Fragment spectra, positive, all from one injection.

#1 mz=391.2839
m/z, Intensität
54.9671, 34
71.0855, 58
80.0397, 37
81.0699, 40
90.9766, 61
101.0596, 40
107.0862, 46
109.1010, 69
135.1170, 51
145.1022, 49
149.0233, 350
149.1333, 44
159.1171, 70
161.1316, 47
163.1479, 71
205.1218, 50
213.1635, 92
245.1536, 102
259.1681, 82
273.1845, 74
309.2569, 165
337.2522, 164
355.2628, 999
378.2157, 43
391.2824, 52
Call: Composition C24H39O4+; not identified further. Likely class: Steroids and steroid derivatives. (p = 1.00). It comes off at 351 s.
Annotated peaks: m/z 391.2824 precursor; m/z 355.2628 C24H35O2+ (2 H2O lost); m/z 337.2522 C24H33O+ (3 H2O lost); m/z 309.2569 C23H33+ (CH6O4 lost); m/z 273.1845 C18H25O2+; m/z 245.1536 C16H21O2+; m/z 213.1635 C16H21+; m/z 205.1218 C13H17O2+; m/z 163.1479 C12H19+; m/z 161.1316 C12H17+; m/z 159.1171 C12H15+; m/z 149.1333 C11H17+; m/z 149.0233 C8H5O3+; m/z 135.1170 C10H15+; m/z 109.1010 C8H13+; m/z 107.0862 C8H11+; m/z 101.0596 C5H9O2+; m/z 81.0699 C6H9+; m/z 71.0855 C5H11+

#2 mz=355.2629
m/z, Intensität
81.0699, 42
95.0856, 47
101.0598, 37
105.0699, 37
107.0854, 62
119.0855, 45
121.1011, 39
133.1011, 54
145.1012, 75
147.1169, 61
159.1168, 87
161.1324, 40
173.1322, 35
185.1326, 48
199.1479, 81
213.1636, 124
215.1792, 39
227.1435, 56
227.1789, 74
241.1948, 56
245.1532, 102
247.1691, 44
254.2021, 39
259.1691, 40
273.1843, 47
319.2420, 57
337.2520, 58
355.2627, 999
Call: Composition C24H35O2+; not identified further. Likely class: Steroids and steroid derivatives. (p = 1.00). It comes off at 354 s.
Annotated peaks: m/z 355.2627 precursor; m/z 337.2520 C24H33O+ (H2O lost); m/z 319.2420 C24H31+ (2 H2O lost); m/z 273.1843 C18H25O2+ (C6H10 lost); m/z 259.1691 C17H23O2+ (C7H12 lost); m/z 254.2021 C19H26+•; m/z 247.1691 C16H23O2+; m/z 245.1532 C16H21O2+; m/z 241.1948 C18H25+; m/z 227.1789 C17H23+; m/z 227.1435 C16H19O+; m/z 215.1792 C16H23+; m/z 213.1636 C16H21+; m/z 199.1479 C15H19+; m/z 185.1326 C14H17+; m/z 173.1322 C13H17+; m/z 161.1324 C12H17+; m/z 159.1168 C12H15+; m/z 147.1169 C11H15+; m/z 145.1012 C11H13+; m/z 133.1011 C10H13+; m/z 121.1011 C9H13+; m/z 119.0855 C9H11+; m/z 107.0854 C8H11+; m/z 105.0699 C8H9+; m/z 101.0598 C5H9O2+; m/z 95.0856 C7H11+; m/z 81.0699 C6H9+

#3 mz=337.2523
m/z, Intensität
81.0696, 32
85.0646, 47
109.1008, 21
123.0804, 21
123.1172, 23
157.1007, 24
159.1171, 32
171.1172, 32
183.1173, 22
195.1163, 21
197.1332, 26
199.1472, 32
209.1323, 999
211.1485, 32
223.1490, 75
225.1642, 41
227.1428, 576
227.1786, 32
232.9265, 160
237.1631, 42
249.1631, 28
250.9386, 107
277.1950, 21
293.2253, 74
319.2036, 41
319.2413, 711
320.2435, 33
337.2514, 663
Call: Ion formula probably C24H33O+. May be an in-source fragment. (p = 0.84). It comes off at 349 s.
Annotated peaks: m/z 337.2514 precursor; m/z 319.2413 C24H31+ (H2O lost); m/z 293.2253 C22H29+ (C2H4O lost); m/z 237.1631 C18H21+; m/z 227.1428 C16H19O+; m/z 225.1642 C17H21+; m/z 223.1490 C17H19+; m/z 209.1323 C16H17+; m/z 85.0646 C5H9O+

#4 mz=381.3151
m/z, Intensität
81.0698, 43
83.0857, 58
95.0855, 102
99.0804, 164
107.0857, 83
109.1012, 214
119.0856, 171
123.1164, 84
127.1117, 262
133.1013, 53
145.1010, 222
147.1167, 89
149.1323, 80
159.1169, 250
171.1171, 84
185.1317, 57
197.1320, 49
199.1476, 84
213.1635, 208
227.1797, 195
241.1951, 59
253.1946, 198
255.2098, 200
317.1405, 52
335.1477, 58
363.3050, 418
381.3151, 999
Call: Composition C27H41O+; not identified further. Likely class: Steroids and steroid derivatives. (p = 1.00). It comes off at 356 s.
Annotated peaks: m/z 381.3151 precursor; m/z 363.3050 C27H39+ (H2O lost); m/z 255.2098 C19H27+; m/z 253.1946 C19H25+; m/z 241.1951 C18H25+; m/z 227.1797 C17H23+; m/z 213.1635 C16H21+; m/z 199.1476 C15H19+; m/z 197.1320 C15H17+; m/z 185.1317 C14H17+; m/z 171.1171 C13H15+; m/z 159.1169 C12H15+; m/z 149.1323 C11H17+; m/z 147.1167 C11H15+; m/z 145.1010 C11H13+; m/z 133.1013 C10H13+; m/z 127.1117 C8H15O+; m/z 123.1164 C9H15+; m/z 119.0856 C9H11+; m/z 109.1012 C8H13+; m/z 107.0857 C8H11+; m/z 99.0804 C6H11O+; m/z 95.0855 C7H11+; m/z 83.0857 C6H11+; m/z 81.0698 C6H9+

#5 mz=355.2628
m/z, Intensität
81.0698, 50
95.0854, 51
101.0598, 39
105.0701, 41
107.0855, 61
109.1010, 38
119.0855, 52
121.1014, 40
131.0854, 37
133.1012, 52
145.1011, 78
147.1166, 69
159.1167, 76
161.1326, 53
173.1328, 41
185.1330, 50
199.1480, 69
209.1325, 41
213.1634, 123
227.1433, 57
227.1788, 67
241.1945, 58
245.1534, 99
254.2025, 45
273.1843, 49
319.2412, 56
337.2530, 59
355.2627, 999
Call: Composition C24H35O2+; not identified further. Likely class: Steroids and steroid derivatives. (p = 1.00). It comes off at 348 s.
Annotated peaks: m/z 355.2627 precursor; m/z 337.2530 C24H33O+ (H2O lost); m/z 319.2412 C24H31+ (2 H2O lost); m/z 273.1843 C18H25O2+ (C6H10 lost); m/z 254.2025 C19H26+•; m/z 245.1534 C16H21O2+; m/z 241.1945 C18H25+; m/z 227.1788 C17H23+; m/z 227.1433 C16H19O+; m/z 213.1634 C16H21+; m/z 209.1325 C16H17+; m/z 199.1480 C15H19+; m/z 185.1330 C14H17+; m/z 173.1328 C13H17+; m/z 161.1326 C12H17+; m/z 159.1167 C12H15+; m/z 147.1166 C11H15+; m/z 145.1011 C11H13+; m/z 133.1012 C10H13+; m/z 131.0854 C10H11+; m/z 121.1014 C9H13+; m/z 119.0855 C9H11+; m/z 109.1010 C8H13+; m/z 107.0855 C8H11+; m/z 105.0701 C8H9+; m/z 101.0598 C5H9O2+; m/z 95.0854 C7H11+; m/z 81.0698 C6H9+

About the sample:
Study organism: Mammalia
Acquired on: Q Exactive
Method: LC-MS/MS, Q Exactive, DDA
Extract: 50% methanol
Material: in vitro digested food
Project: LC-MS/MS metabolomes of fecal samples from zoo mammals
